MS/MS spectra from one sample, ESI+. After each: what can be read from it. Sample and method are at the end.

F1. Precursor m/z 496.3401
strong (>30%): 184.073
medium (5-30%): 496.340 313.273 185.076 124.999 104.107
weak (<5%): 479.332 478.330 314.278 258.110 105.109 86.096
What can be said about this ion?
lysophosphatidylcholine; LPC 16:0; C24H50NO7P; [M+H]+. The spectrum gives chain length, not branching or attachment site. Elutes at 7.0 min.
Peak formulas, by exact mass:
- 496.340: C24H51NO7P+ (precursor)
- 478.330: C24H49NO6P+ loss of H2O
- 313.273: C19H37O3+
- 184.073: C5H15NO4P+
- 124.999: C2H6O4P+
- 104.107: C5H14NO+

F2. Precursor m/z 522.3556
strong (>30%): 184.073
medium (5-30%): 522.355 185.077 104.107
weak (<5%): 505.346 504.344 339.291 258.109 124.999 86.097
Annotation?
LPC 18:1, C26H52NO7P, [M+H]+; lysophosphatidylcholine by its class-specific fragments. Elutes at 7.2 min.
Peak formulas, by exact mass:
- 522.355: C26H53NO7P+ (precursor)
- 504.344: C26H51NO6P+ loss of H2O
- 339.291: C21H39O3+
- 184.073: C5H15NO4P+
- 124.999: C2H6O4P+
- 104.107: C5H14NO+

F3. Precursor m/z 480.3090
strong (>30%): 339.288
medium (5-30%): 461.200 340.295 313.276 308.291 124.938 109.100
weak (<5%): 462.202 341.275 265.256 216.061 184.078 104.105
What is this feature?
lysophosphatidylethanolamine; LPE 18:1; C23H46NO7P; [M+H]+. Elutes at 7.2 min.
Peak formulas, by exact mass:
- 339.288: C21H39O3+
- 109.100: C8H13+

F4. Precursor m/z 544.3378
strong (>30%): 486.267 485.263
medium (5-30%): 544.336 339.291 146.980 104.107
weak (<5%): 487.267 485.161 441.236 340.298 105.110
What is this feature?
Ion C26H52NNaO7P+, likely [M+Na]+ of C26H52NO7P; structure open. Class: Glycerophospholipids. Elutes at 7.2 min.
Peak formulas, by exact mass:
- 544.336: C26H52NNaO7P+ (precursor)
- 485.263: C23H43NaO7P+ loss of C3H9N
- 339.291: C21H39O3+
- 104.107: C5H14NO+

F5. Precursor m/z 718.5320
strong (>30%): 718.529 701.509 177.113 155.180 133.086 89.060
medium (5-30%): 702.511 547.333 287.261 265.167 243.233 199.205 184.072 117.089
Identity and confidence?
Ion C35H76NO13+, likely [M+NH4]+ of C35H72O13; structure open. Class: Organooxygen compounds. Elutes at 7.4 min.
Peak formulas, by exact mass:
- 718.529: C35H76NO13+ (precursor)
- 701.509: C35H73O13+ loss of NH3
- 547.333: C24H51O13+
- 243.233: C15H31O2+
- 199.205: C13H27O+
- 177.113: C8H17O4+
- 155.180: C11H23+
- 133.086: C6H13O3+
- 89.060: C4H9O2+
Chance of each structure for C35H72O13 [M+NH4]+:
- CCCCCCCCCCCOCCOCCOCCOCCOCCOCCOCCOCCOCCOCCOCCOCCO 0.43
- not listed 0.57

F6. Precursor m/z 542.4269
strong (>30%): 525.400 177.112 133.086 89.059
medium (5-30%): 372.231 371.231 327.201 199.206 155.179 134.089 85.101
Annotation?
Ion C27H60NO9+, likely [M+NH4]+ of C27H56O9; structure open. Class: Organooxygen compounds. Elutes at 7.5 min.
Peak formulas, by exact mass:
- 525.400: C27H57O9+ loss of NH3
- 327.201: C14H31O8+
- 199.206: C13H27O+
- 177.112: C8H17O4+
- 155.179: C11H23+
- 133.086: C6H13O3+
- 89.059: C4H9O2+
- 85.101: C6H13+
Chance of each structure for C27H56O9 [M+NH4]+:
- CCCCCCCCCCCOCCOCCOCCOCCOCCOCCOCCOCCO 0.44
- not listed 0.56

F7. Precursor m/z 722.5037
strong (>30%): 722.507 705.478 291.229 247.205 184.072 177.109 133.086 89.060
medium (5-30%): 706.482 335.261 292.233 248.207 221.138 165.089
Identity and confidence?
C37H72NO12+ fits the precursor and fragments; [M+NH4]+ of C37H68O12. Structure not assigned. Elutes at 7.6 min.
Peak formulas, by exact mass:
- 722.507: C37H72NO12+ (precursor)
- 705.478: C37H69O12+ loss of NH3
- 291.229: C19H31O2+
- 247.205: C17H27O+
- 221.138: C10H21O5+
- 133.086: C6H13O3+
- 89.060: C4H9O2+

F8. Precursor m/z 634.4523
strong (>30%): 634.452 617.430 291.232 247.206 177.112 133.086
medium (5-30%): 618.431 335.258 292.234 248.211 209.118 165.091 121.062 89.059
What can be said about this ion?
Formula C33H60O10, ion [M+NH4]+. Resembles Nonoxynol-9 (CCCCCCCCCc1ccc(OCCOCCOCCOCCOCCOCCOCCOCCOCCO)cc1) but not peak for peak; possibly an isomer. Belongs to Benzenoids / Phenol ethers. Elutes at 7.6 min.
Peak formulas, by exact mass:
- 634.452: C33H64NO10+ (precursor)
- 617.430: C33H61O10+ loss of NH3
- 335.258: C21H35O3+
- 291.232: C19H31O2+
- 247.206: C17H27O+
- 209.118: C12H17O3+
- 177.112: C8H17O4+
- 165.091: C10H13O2+
- 133.086: C6H13O3+
- 89.059: C4H9O2+

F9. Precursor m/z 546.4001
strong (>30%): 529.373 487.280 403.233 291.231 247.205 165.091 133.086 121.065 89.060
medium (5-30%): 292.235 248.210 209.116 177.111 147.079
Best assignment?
Ion formula C29H56NO8+; adduct and structure open. Elutes at 7.6 min.
Peak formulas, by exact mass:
- 529.373: C29H53O8+ loss of NH3
- 403.233: C20H35O8+
- 291.231: C19H31O2+
- 247.205: C17H27O+
- 209.116: C12H17O3+
- 165.091: C10H13O2+
- 147.079: C10H11O+
- 121.065: C8H9O+

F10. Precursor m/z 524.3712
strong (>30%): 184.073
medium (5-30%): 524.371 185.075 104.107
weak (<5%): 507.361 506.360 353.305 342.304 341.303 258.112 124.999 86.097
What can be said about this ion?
lysophosphatidylcholine; LPC 18:0; C26H54NO7P; [M+H]+. The spectrum gives chain length, not branching or attachment site. Elutes at 7.7 min.
Peak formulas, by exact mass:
- 524.371: C26H55NO7P+ (precursor)
- 506.360: C26H53NO6P+ loss of H2O
- 184.073: C5H15NO4P+
- 124.999: C2H6O4P+
- 104.107: C5H14NO+

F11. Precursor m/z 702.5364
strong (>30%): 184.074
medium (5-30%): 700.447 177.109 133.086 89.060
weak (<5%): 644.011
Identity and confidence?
No annotation. Elutes at 7.9 min.

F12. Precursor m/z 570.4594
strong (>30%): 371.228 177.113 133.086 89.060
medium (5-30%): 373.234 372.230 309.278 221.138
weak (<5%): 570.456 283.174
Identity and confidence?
Ion C29H64NO9+, likely [M+NH4]+ of C29H60O9; structure open. Class: Organooxygen compounds. Elutes at 8.1 min.
Peak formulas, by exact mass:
- 570.456: C29H64NO9+ (precursor)
- 371.228: C16H35O9+
- 309.278: C20H37O2+
- 283.174: C12H27O7+
- 221.138: C10H21O5+
- 177.113: C8H17O4+
- 133.086: C6H13O3+
- 89.060: C4H9O2+
Chance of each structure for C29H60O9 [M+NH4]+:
- CCCCCCCCCCCC(C)OCCOCCOCCOCCOCCOCCOCCOCCO 0.26
- CCCCCCCCCCCCCOCCOCCOCCOCCOCCOCCOCCOCCO 0.14
- CCCCCCCCCCC(CC)OCCOCCOCCOCCOCCOCCOCCOCCO (in silico) 0.04
- CCCCCCC(CCCCCC)OCCOCCOCCOCCOCCOCCOCCOCCO (in silico) 0.03
- not listed 0.53

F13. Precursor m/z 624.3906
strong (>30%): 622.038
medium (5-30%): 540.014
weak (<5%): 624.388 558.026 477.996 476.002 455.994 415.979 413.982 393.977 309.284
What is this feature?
No confident match or formula. Elutes at 8.7 min.

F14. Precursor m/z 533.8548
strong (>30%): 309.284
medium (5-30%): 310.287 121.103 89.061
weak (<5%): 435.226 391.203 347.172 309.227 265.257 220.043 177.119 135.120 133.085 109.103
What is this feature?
Unassigned. Elutes at 8.7 min.

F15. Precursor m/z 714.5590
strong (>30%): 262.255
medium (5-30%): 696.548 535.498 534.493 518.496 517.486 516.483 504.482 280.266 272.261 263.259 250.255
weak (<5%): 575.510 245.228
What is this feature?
Formula only (level 4): C39H68FN9O2, [M+H]+. Elutes at 10.0 min.
Peak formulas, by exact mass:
- 696.548: C39H67FN9O+ loss of H2O
- 262.255: C15H33FNO+

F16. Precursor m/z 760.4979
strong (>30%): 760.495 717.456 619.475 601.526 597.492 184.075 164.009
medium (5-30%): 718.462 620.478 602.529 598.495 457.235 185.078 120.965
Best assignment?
Ion formula C41H72NNaO8P+; adduct and structure open. Class: Glycerophospholipids. Elutes at 10.2 min.
Peak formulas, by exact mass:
- 760.495: C41H72NNaO8P+ (precursor)
- 597.492: C39H65O4+
- 184.075: C12H10NO+

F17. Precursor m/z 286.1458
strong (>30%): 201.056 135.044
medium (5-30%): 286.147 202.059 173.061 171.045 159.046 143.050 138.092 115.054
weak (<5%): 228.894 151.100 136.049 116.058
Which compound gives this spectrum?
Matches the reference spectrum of Piperine. Formula C17H19NO3, ion [M+H]+, structure O=C(C=CC=Cc1ccc2c(c1)OCO2)N1CCCCC1. (Alkaloids and derivatives). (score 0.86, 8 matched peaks). Elutes at 10.2 min.
Peak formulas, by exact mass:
- 286.147: C17H20NO3+ (precursor)
- 201.056: C12H9O3+ from *C(=O)C=CC=Cc1ccc2c(c1)OCO2
- 173.061: C11H9O2+ from *C=CC=Cc1ccc2c(c1)OCO2
- 171.045: C11H7O2+
- 143.050: C10H7O+
- 135.044: C8H7O2+
- 115.054: C9H7+

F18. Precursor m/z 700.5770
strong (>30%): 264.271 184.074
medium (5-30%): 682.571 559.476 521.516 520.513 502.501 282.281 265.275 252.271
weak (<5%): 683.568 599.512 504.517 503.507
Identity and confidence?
Level 3: C40H77NO8 | [M+H]+ | HexCer 18:1;O2/16:0 or isomer. Double-bond positions are not determined. Belongs to hexosylceramide. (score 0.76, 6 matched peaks). Elutes at 10.4 min.
Peak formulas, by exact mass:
- 504.517: C34H66NO+
- 282.281: C18H36NO+
- 264.271: C18H34N+
- 184.074: C12H10NO+

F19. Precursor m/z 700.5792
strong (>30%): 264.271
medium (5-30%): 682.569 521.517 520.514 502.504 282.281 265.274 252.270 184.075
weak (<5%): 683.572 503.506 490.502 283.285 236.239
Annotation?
[M+H]+ of HexCer 18:1;O2/16:0, C40H77NO8; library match, given at the level the spectrum supports. (hexosylceramide). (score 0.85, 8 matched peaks). Elutes at 10.4 min.
Peak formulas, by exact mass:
- 490.502: C33H64NO+
- 282.281: C18H36NO+
- 264.271: C18H34N+
- 252.270: C17H34N+

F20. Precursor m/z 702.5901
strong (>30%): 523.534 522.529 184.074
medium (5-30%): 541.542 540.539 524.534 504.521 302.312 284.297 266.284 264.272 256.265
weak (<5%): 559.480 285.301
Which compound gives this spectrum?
Level 3: C40H79NO8 | [M+H]+ | HexCer 34:0;O2 or isomer. Sum composition; the individual chains are not resolved. Class: hexosylceramide. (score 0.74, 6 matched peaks). Elutes at 10.7 min.
Peak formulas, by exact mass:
- 284.297: C18H38NO+
- 266.284: C18H36N+
- 256.265: C16H34NO+
- 184.074: C12H10NO+

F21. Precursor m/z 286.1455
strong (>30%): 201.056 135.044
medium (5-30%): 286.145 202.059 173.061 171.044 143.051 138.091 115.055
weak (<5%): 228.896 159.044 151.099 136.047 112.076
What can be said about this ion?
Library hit: Piperine; C17H19NO3; [M+H]+; O=C(C=CC=Cc1ccc2c(c1)OCO2)N1CCCCC1. (Alkaloids and derivatives). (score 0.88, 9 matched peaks). Elutes at 10.7 min.
Peak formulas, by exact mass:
- 286.145: C17H20NO3+ (precursor)
- 201.056: C12H9O3+ from *C(=O)C=CC=Cc1ccc2c(c1)OCO2
- 173.061: C11H9O2+ from *C=CC=Cc1ccc2c(c1)OCO2
- 171.044: C11H7O2+
- 159.044: C10H7O2+
- 135.044: C8H7O2+
- 115.055: C9H7+
- 112.076: C6H10NO+ from *C(=O)N1CCCCC1

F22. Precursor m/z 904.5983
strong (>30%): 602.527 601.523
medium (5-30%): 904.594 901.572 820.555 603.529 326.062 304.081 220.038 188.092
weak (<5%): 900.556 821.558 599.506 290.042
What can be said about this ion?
Ion C47H87NO13P+, likely [M+H]+ of C47H86NO13P; structure open. Class: Glycerophospholipids. Elutes at 10.8 min.
Peak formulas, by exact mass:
- 904.594: C47H87NO13P+ (precursor)
- 601.523: C39H69O4+
- 188.092: C8H14NO4+
Chance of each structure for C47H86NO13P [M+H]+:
- CCCCCC=CCC=CCCCCCCCC(=O)OC(COC(=O)CCCCCCCC=CCCCCCCCC)COP(=O)(O)OCCNCC1(O)OCC(O)C(O)C1O (in silico) 0.10
- not listed 0.90

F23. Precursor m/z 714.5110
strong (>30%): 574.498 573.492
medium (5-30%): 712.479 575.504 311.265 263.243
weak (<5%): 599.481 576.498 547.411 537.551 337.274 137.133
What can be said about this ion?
PE 34:3, C39H72NO8P, [M+H]+; phosphatidylethanolamine by its class-specific fragments. Only the total of carbons and double bonds is known. Elutes at 10.9 min.
Peak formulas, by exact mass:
- 599.481: C35H68O5P+
- 575.504: C37H67O4+
- 573.492: C37H65O4+
- 337.274: C21H37O3+

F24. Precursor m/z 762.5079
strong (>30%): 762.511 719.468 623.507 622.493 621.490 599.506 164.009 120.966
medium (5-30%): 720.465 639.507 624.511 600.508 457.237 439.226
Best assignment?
Ion C41H74NNaO8P+, likely [M+Na]+ of C41H74NO8P; structure open. Class: Glycerophospholipids. Elutes at 10.9 min.
Peak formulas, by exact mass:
- 762.511: C41H74NNaO8P+ (precursor)
- 719.468: C39H69NaO8P+ loss of C2H5N
- 457.237: C23H38O7P+
- 164.009: C2H8NNaO4P+

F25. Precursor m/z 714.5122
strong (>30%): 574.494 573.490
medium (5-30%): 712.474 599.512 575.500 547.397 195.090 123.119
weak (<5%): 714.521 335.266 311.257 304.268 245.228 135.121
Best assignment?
Ion C39H73NO8P+, likely [M+H]+ of C39H72NO8P; structure open. Class: Glycerophospholipids. Elutes at 10.9 min.
Peak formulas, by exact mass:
- 574.494: C33H69NO4P+
- 573.490: C37H65O4+
- 311.257: C19H35O3+
- 245.228: C18H29+

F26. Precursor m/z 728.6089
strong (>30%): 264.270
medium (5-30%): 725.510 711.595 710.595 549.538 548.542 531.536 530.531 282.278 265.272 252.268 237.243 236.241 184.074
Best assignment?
Level 3: C42H81NO8 | [M+H]+ | HexCer 18:1;O2/18:0 or isomer. Double-bond positions are not determined. Belongs to hexosylceramide. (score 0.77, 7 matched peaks). Elutes at 11.0 min.
Peak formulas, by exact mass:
- 548.542: C36H70NO2+
- 530.531: C36H68NO+
- 282.278: C18H36NO+
- 264.270: C18H34N+
- 252.268: C17H34N+

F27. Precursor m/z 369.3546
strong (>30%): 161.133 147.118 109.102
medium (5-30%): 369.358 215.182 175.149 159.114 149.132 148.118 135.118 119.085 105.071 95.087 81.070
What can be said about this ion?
Ion formula C27H45+; adduct and structure open. Class: Steroids and steroid derivatives. Elutes at 11.0 min.
Peak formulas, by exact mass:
- 175.149: C13H19+
- 161.133: C12H17+
- 149.132: C11H17+
- 147.118: C11H15+
- 135.118: C10H15+
- 119.085: C9H11+
- 109.102: C8H13+
- 105.071: C8H9+
- 95.087: C7H11+
- 81.070: C6H9+

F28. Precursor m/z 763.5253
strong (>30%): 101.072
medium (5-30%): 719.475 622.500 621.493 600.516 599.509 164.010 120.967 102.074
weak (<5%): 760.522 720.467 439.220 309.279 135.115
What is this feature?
No annotation. Elutes at 11.8 min.

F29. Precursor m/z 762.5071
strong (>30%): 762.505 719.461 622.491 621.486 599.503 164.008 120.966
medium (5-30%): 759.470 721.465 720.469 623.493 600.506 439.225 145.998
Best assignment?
Ion C41H74NNaO8P+, likely [M+Na]+ of C41H74NO8P; structure open. Class: Glycerophospholipids. Elutes at 13.1 min.
Peak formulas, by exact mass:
- 762.505: C41H74NNaO8P+ (precursor)
- 719.461: C39H69NaO8P+ loss of C2H5N
- 164.008: C2H8NNaO4P+
- 145.998: C2H6NNaO3P+

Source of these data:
Source given for the study: food metagenome
Instrument: maXis
Study design: Untargeted metabolomics of diverse complex food samples, including condiments, sauces, spices and sweeteners, extracted with ethanol. The study is a survey of food chemistry with no designed group comparison.
Preparation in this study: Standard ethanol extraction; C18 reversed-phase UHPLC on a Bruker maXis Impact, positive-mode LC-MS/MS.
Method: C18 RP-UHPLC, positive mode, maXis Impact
Material: foal milk replacer
Extract: ethanol
Study: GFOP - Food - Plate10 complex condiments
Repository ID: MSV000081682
